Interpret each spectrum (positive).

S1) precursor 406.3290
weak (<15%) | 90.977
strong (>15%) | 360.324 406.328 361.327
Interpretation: The ion is C23H45NNaO3+. This ion alone may not settle the call. Confidence 0.97. RT = 2.9 min.
Fragment ions: m/z 406.328 C23H45NNaO3+ (precursor); m/z 360.324 C22H43NNaO+ (loss of CH2O2)

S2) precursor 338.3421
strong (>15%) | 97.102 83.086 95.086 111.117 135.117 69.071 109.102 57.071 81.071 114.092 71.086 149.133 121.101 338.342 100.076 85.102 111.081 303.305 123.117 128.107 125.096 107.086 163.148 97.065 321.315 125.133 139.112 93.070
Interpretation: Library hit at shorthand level: FA 22:1 amide | C22H43NO | [M+H]+. Belongs to fatty acid amide. RT = 2.7 min.
Fragment ions: m/z 338.342 C22H44NO+ (precursor); m/z 321.315 C22H41O+ (loss of NH3); m/z 303.305 C22H39+ (loss of H2O + NH3); m/z 163.148 C12H19+ (loss of C10H25NO); m/z 149.133 C11H17+ (loss of C11H27NO); m/z 139.112 C9H15O+ (loss of C13H29N); m/z 135.117 C10H15+; m/z 128.107 C7H14NO+; m/z 125.133 C9H17+; m/z 125.096 C8H13O+; m/z 121.101 C9H13+; m/z 114.092 C6H12NO+; m/z 111.117 C8H15+; m/z 111.081 C7H11O+; m/z 109.102 C8H13+; m/z 107.086 C8H11+; m/z 100.076 C5H10NO+; m/z 97.102 C7H13+; m/z 97.065 C6H9O+; m/z 95.086 C7H11+; m/z 93.070 C7H9+; m/z 85.102 C6H13+; m/z 83.086 C6H11+; m/z 81.071 C6H9+; m/z 71.086 C5H11+; m/z 69.071 C5H9+; m/z 57.071 C4H9+

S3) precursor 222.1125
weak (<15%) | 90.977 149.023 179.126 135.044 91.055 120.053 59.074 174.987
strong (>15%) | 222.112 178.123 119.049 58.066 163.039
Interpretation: The ion is C12H16NO3+. Confidence 1.00. RT = 2.9 min.
Ranked candidates for C12H16NO3 [M]+: 0.09 C[N+](C)(C)CC(=O)c1ccc(C(=O)O)cc1 (in silico); 0.07 C[N+](C)(C)C(C(=O)O)C(=O)c1ccccc1 (in silico); 0.84 not listed
Fragment ions: m/z 222.112 C12H16NO3+ (precursor); m/z 178.123 C11H16NO+ (loss of CO2); m/z 163.039 C9H7O3+ (loss of C3H9N); m/z 149.023 C8H5O3+ (loss of C4H11N); m/z 135.044 C8H7O2+ (loss of C4H9NO); m/z 119.049 C8H7O+ (loss of C4H9NO2); m/z 91.055 C7H7+ (loss of C5H9NO3); m/z 58.066 C3H8N+ (loss of C9H8O3)

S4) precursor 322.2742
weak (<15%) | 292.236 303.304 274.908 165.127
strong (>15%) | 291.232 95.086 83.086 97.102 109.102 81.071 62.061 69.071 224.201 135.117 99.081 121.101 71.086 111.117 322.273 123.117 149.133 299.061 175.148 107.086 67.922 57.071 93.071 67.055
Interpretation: NAE 18:3, C20H35NO2, [M+H]+; N-acylethanolamine by its class-specific fragments. The chain is known only by its carbons and double bonds. RT = 3.5 min.
Fragment ions: m/z 322.273 C20H36NO2+ (precursor); m/z 291.232 C19H31O2+ (loss of CH5N); m/z 224.201 C14H26NO+ (loss of C6H10O); m/z 175.148 C13H19+ (loss of C7H17NO2); m/z 149.133 C11H17+ (loss of C9H19NO2); m/z 135.117 C10H15+ (loss of C10H21NO2); m/z 121.101 C9H13+; m/z 111.117 C8H15+; m/z 109.102 C8H13+; m/z 107.086 C8H11+; m/z 99.081 C6H11O+; m/z 97.102 C7H13+; m/z 95.086 C7H11+; m/z 93.071 C7H9+; m/z 83.086 C6H11+; m/z 81.071 C6H9+; m/z 71.086 C5H11+; m/z 69.071 C5H9+; m/z 67.055 C5H7+; m/z 62.061 C2H8NO+; m/z 57.071 C4H9+

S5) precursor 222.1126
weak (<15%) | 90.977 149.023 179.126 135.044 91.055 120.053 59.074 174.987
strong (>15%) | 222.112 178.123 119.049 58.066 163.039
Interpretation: The ion is C12H16NO3+. Confidence 1.00. RT = 3.4 min.
Ranked candidates for C12H16NO3 [M]+: 0.09 C[N+](C)(C)CC(=O)c1ccc(C(=O)O)cc1 (in silico); 0.07 C[N+](C)(C)C(C(=O)O)C(=O)c1ccccc1 (in silico); 0.84 not listed
Fragment ions: m/z 222.112 C12H16NO3+ (precursor); m/z 178.123 C11H16NO+ (loss of CO2); m/z 163.039 C9H7O3+ (loss of C3H9N); m/z 149.023 C8H5O3+ (loss of C4H11N); m/z 135.044 C8H7O2+ (loss of C4H9NO); m/z 119.049 C8H7O+ (loss of C4H9NO2); m/z 91.055 C7H7+ (loss of C5H9NO3); m/z 58.066 C3H8N+ (loss of C9H8O3)

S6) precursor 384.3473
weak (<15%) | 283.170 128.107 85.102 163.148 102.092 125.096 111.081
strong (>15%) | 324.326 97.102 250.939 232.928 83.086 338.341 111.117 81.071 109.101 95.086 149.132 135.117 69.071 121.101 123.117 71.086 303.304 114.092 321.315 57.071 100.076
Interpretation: The ion is C23H46NO3+. Confidence 0.99. RT = 2.9 min.
Fragment ions: m/z 324.326 C21H42NO+ (loss of C2H4O2); m/z 163.148 C12H19+; m/z 149.132 C11H17+; m/z 135.117 C10H15+; m/z 128.107 C7H14NO+; m/z 125.096 C8H13O+; m/z 121.101 C9H13+; m/z 114.092 C6H12NO+; m/z 111.117 C8H15+; m/z 111.081 C7H11O+; m/z 109.101 C8H13+; m/z 102.092 C5H12NO+; m/z 100.076 C5H10NO+; m/z 97.102 C7H13+; m/z 95.086 C7H11+; m/z 85.102 C6H13+; m/z 83.086 C6H11+; m/z 81.071 C6H9+; m/z 71.086 C5H11+; m/z 69.071 C5H9+; m/z 57.071 C4H9+

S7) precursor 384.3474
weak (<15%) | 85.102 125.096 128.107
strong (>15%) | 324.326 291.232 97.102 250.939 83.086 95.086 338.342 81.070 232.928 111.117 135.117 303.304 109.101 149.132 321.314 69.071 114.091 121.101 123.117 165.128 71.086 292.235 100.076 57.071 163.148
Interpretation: The ion is C23H46NO3+. Confidence 0.99. RT = 3.4 min.
Fragment ions: m/z 338.342 C22H44NO+ (loss of CH2O2); m/z 324.326 C21H42NO+ (loss of C2H4O2); m/z 165.128 C11H17O+; m/z 163.148 C12H19+; m/z 149.132 C11H17+; m/z 135.117 C10H15+; m/z 128.107 C7H14NO+; m/z 125.096 C8H13O+; m/z 121.101 C9H13+; m/z 114.091 C6H12NO+; m/z 111.117 C8H15+; m/z 109.101 C8H13+; m/z 100.076 C5H10NO+; m/z 97.102 C7H13+; m/z 95.086 C7H11+; m/z 85.102 C6H13+; m/z 83.086 C6H11+; m/z 81.070 C6H9+; m/z 71.086 C5H11+; m/z 69.071 C5H9+; m/z 57.071 C4H9+

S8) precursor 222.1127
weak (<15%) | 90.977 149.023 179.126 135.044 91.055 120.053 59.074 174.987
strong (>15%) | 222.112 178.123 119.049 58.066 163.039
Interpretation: The ion is C12H16NO3+. Confidence 1.00. RT = 3.2 min.
Ranked candidates for C12H16NO3 [M]+: 0.09 C[N+](C)(C)CC(=O)c1ccc(C(=O)O)cc1 (in silico); 0.07 C[N+](C)(C)C(C(=O)O)C(=O)c1ccccc1 (in silico); 0.84 not listed
Fragment ions: m/z 222.112 C12H16NO3+ (precursor); m/z 178.123 C11H16NO+ (loss of CO2); m/z 163.039 C9H7O3+ (loss of C3H9N); m/z 149.023 C8H5O3+ (loss of C4H11N); m/z 135.044 C8H7O2+ (loss of C4H9NO); m/z 119.049 C8H7O+ (loss of C4H9NO2); m/z 91.055 C7H7+ (loss of C5H9NO3); m/z 58.066 C3H8N+ (loss of C9H8O3)

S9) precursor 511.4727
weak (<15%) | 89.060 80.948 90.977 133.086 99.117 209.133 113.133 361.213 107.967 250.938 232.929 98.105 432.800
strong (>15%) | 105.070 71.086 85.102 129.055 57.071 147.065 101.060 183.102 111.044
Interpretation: The ion is C32H63O4+. Confidence 0.92. RT = 2.8 min.
Fragment ions: m/z 183.102 C10H15O3+; m/z 147.065 C6H11O4+; m/z 129.055 C6H9O3+; m/z 113.133 C8H17+; m/z 111.044 C6H7O2+; m/z 105.070 C8H9+; m/z 101.060 C5H9O2+; m/z 99.117 C7H15+; m/z 85.102 C6H13+; m/z 71.086 C5H11+; m/z 57.071 C4H9+

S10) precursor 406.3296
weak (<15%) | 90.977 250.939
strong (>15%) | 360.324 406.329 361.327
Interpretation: The ion is C23H45NNaO3+. This ion alone may not settle the call. Confidence 0.97. RT = 2.7 min.
Fragment ions: m/z 406.329 C23H45NNaO3+ (precursor); m/z 360.324 C22H43NNaO+ (loss of CH2O2)

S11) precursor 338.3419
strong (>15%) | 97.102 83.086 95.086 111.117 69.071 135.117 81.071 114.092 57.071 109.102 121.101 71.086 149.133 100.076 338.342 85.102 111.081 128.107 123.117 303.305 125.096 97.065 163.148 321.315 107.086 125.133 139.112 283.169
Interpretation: The ion is C22H44NO+. Likely class: Fatty Acyls. Confidence 1.00. RT = 3.2 min.
Fragment ions: m/z 338.342 C22H44NO+ (precursor); m/z 321.315 C22H41O+ (loss of NH3); m/z 303.305 C22H39+ (loss of H2O + NH3); m/z 163.148 C12H19+ (loss of C10H25NO); m/z 149.133 C11H17+ (loss of C11H27NO); m/z 139.112 C9H15O+ (loss of C13H29N); m/z 135.117 C10H15+; m/z 128.107 C7H14NO+; m/z 125.133 C9H17+; m/z 125.096 C8H13O+; m/z 121.101 C9H13+; m/z 114.092 C6H12NO+; m/z 111.117 C8H15+; m/z 111.081 C7H11O+; m/z 109.102 C8H13+; m/z 107.086 C8H11+; m/z 100.076 C5H10NO+; m/z 97.102 C7H13+; m/z 97.065 C6H9O+; m/z 95.086 C7H11+; m/z 85.102 C6H13+; m/z 83.086 C6H11+; m/z 81.071 C6H9+; m/z 71.086 C5H11+; m/z 69.071 C5H9+; m/z 57.071 C4H9+

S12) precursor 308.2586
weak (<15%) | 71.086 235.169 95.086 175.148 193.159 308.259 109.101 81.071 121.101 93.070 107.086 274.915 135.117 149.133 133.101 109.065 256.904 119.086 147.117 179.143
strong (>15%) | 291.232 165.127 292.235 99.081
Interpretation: The ion is C19H34NO2+. Confidence 0.97. RT = 3.3 min.
Fragment ions: m/z 308.259 C19H34NO2+ (precursor); m/z 291.232 C19H31O2+ (loss of NH3); m/z 235.169 C15H23O2+ (loss of C4H11N); m/z 193.159 C13H21O+ (loss of C6H13NO); m/z 175.148 C13H19+ (loss of C6H15NO2); m/z 165.127 C11H17O+ (loss of C8H17NO); m/z 121.101 C9H13+ (loss of C10H21NO2); m/z 109.101 C8H13+ (loss of C11H21NO2); m/z 107.086 C8H11+; m/z 99.081 C6H11O+; m/z 95.086 C7H11+; m/z 93.070 C7H9+; m/z 81.071 C6H9+; m/z 71.086 C5H11+

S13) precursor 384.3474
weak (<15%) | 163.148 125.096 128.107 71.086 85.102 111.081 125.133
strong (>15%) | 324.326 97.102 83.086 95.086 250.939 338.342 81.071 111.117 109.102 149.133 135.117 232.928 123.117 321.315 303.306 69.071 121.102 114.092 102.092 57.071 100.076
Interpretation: The ion is C23H46NO3+. Confidence 0.99. RT = 2.7 min.
Fragment ions: m/z 338.342 C22H44NO+ (loss of CH2O2); m/z 324.326 C21H42NO+ (loss of C2H4O2); m/z 321.315 C22H41O+ (loss of CH5NO2); m/z 303.306 C22H39+ (loss of CH7NO3); m/z 163.148 C12H19+; m/z 149.133 C11H17+; m/z 135.117 C10H15+; m/z 128.107 C7H14NO+; m/z 125.133 C9H17+; m/z 125.096 C8H13O+; m/z 121.102 C9H13+; m/z 114.092 C6H12NO+; m/z 111.117 C8H15+; m/z 111.081 C7H11O+; m/z 109.102 C8H13+; m/z 102.092 C5H12NO+; m/z 100.076 C5H10NO+; m/z 97.102 C7H13+; m/z 95.086 C7H11+; m/z 85.102 C6H13+; m/z 83.086 C6H11+; m/z 81.071 C6H9+; m/z 71.086 C5H11+; m/z 69.071 C5H9+; m/z 57.071 C4H9+

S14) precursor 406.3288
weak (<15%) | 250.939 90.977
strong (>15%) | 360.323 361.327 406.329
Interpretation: The ion is C23H45NNaO3+. This ion alone may not settle the call. Confidence 0.97. RT = 3.1 min.
Fragment ions: m/z 406.329 C23H45NNaO3+ (precursor); m/z 360.323 C22H43NNaO+ (loss of CH2O2)

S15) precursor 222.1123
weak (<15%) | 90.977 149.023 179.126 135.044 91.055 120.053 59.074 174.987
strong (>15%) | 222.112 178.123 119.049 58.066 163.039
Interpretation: The ion is C12H16NO3+. Confidence 1.00. RT = 3.1 min.
Ranked candidates for C12H16NO3 [M]+: 0.09 C[N+](C)(C)CC(=O)c1ccc(C(=O)O)cc1 (in silico); 0.07 C[N+](C)(C)C(C(=O)O)C(=O)c1ccccc1 (in silico); 0.84 not listed
Fragment ions: m/z 222.112 C12H16NO3+ (precursor); m/z 178.123 C11H16NO+ (loss of CO2); m/z 163.039 C9H7O3+ (loss of C3H9N); m/z 149.023 C8H5O3+ (loss of C4H11N); m/z 135.044 C8H7O2+ (loss of C4H9NO); m/z 119.049 C8H7O+ (loss of C4H9NO2); m/z 91.055 C7H7+ (loss of C5H9NO3); m/z 58.066 C3H8N+ (loss of C9H8O3)

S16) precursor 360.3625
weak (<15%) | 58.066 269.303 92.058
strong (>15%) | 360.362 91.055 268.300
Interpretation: The ion is C25H46N+. Likely class: Benzene and substituted derivatives. Confidence 1.00. RT = 3.2 min.
Fragment ions: m/z 360.362 C25H46N+ (precursor); m/z 268.300 C18H38N+ (loss of C7H8); m/z 91.055 C7H7+; m/z 58.066 C3H8N+

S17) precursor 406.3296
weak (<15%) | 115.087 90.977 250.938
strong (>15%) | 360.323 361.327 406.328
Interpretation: The ion is C23H45NNaO3+. This ion alone may not settle the call. Confidence 0.97. RT = 3.2 min.
Fragment ions: m/z 406.328 C23H45NNaO3+ (precursor); m/z 360.323 C22H43NNaO+ (loss of CH2O2)

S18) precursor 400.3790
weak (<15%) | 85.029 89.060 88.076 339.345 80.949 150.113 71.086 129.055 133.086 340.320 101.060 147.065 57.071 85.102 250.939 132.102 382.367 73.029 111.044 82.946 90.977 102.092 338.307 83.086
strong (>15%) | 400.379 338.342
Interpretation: The ion is C24H50NO3+. Confidence 0.96. RT = 3.1 min.
Fragment ions: m/z 400.379 C24H50NO3+ (precursor); m/z 382.367 C24H48NO2+ (loss of H2O); m/z 338.342 C22H44NO+ (loss of C2H6O2); m/z 150.113 C6H16NO3+; m/z 132.102 C6H14NO2+; m/z 129.055 C6H9O3+; m/z 111.044 C6H7O2+; m/z 102.092 C5H12NO+; m/z 101.060 C5H9O2+; m/z 88.076 C4H10NO+; m/z 85.102 C6H13+; m/z 85.029 C4H5O2+; m/z 73.029 C3H5O2+; m/z 71.086 C5H11+; m/z 57.071 C4H9+

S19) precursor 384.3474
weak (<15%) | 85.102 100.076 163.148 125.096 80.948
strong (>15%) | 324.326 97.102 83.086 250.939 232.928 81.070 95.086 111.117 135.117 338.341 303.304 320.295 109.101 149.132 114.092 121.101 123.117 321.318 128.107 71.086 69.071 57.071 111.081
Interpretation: The ion is C23H46NO3+. Confidence 0.99. RT = 3.3 min.
Fragment ions: m/z 324.326 C21H42NO+ (loss of C2H4O2); m/z 320.295 C21H38NO+ (loss of C2H8O2); m/z 303.304 C22H39+ (loss of CH7NO3); m/z 163.148 C12H19+; m/z 149.132 C11H17+; m/z 135.117 C10H15+; m/z 128.107 C7H14NO+; m/z 125.096 C8H13O+; m/z 121.101 C9H13+; m/z 114.092 C6H12NO+; m/z 111.117 C8H15+; m/z 111.081 C7H11O+; m/z 109.101 C8H13+; m/z 100.076 C5H10NO+; m/z 97.102 C7H13+; m/z 95.086 C7H11+; m/z 85.102 C6H13+; m/z 83.086 C6H11+; m/z 81.070 C6H9+; m/z 71.086 C5H11+; m/z 69.071 C5H9+; m/z 57.071 C4H9+

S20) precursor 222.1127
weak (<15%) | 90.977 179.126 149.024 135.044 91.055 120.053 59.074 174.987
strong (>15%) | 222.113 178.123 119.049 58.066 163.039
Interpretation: The ion is C12H16NO3+. Confidence 1.00. RT = 2.7 min.
Ranked candidates for C12H16NO3 [M]+: 0.09 C[N+](C)(C)CC(=O)c1ccc(C(=O)O)cc1 (in silico); 0.07 C[N+](C)(C)C(C(=O)O)C(=O)c1ccccc1 (in silico); 0.84 not listed
Fragment ions: m/z 222.113 C12H16NO3+ (precursor); m/z 178.123 C11H16NO+ (loss of CO2); m/z 163.039 C9H7O3+ (loss of C3H9N); m/z 149.024 C8H5O3+ (loss of C4H11N); m/z 135.044 C8H7O2+ (loss of C4H9NO); m/z 119.049 C8H7O+ (loss of C4H9NO2); m/z 91.055 C7H7+ (loss of C5H9NO3); m/z 58.066 C3H8N+ (loss of C9H8O3)

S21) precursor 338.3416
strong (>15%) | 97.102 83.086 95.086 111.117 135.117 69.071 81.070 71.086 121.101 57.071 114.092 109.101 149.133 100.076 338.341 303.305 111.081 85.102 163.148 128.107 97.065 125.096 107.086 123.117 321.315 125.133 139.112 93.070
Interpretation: The ion is C22H44NO+. Likely class: Fatty Acyls. Confidence 0.99. RT = 3.4 min.
Fragment ions: m/z 338.341 C22H44NO+ (precursor); m/z 321.315 C22H41O+ (loss of NH3); m/z 303.305 C22H39+ (loss of H2O + NH3); m/z 163.148 C12H19+ (loss of C10H25NO); m/z 149.133 C11H17+ (loss of C11H27NO); m/z 139.112 C9H15O+ (loss of C13H29N); m/z 135.117 C10H15+; m/z 128.107 C7H14NO+; m/z 125.133 C9H17+; m/z 125.096 C8H13O+; m/z 121.101 C9H13+; m/z 114.092 C6H12NO+; m/z 111.117 C8H15+; m/z 111.081 C7H11O+; m/z 109.101 C8H13+; m/z 107.086 C8H11+; m/z 100.076 C5H10NO+; m/z 97.102 C7H13+; m/z 97.065 C6H9O+; m/z 95.086 C7H11+; m/z 93.070 C7H9+; m/z 85.102 C6H13+; m/z 83.086 C6H11+; m/z 81.070 C6H9+; m/z 71.086 C5H11+; m/z 69.071 C5H9+; m/z 57.071 C4H9+

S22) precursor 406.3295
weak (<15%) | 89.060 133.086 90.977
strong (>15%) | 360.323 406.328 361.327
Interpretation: The ion is C23H45NNaO3+. This ion alone may not settle the call. Confidence 0.97. RT = 3.4 min.
Fragment ions: m/z 406.328 C23H45NNaO3+ (precursor); m/z 360.323 C22H43NNaO+ (loss of CH2O2)

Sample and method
Sample origin: Mus musculus
Acquired on: Q Exactive Plus
Strain: Neuro-2a
Material: cells
Dose: 0
Treatment: untreated control
Data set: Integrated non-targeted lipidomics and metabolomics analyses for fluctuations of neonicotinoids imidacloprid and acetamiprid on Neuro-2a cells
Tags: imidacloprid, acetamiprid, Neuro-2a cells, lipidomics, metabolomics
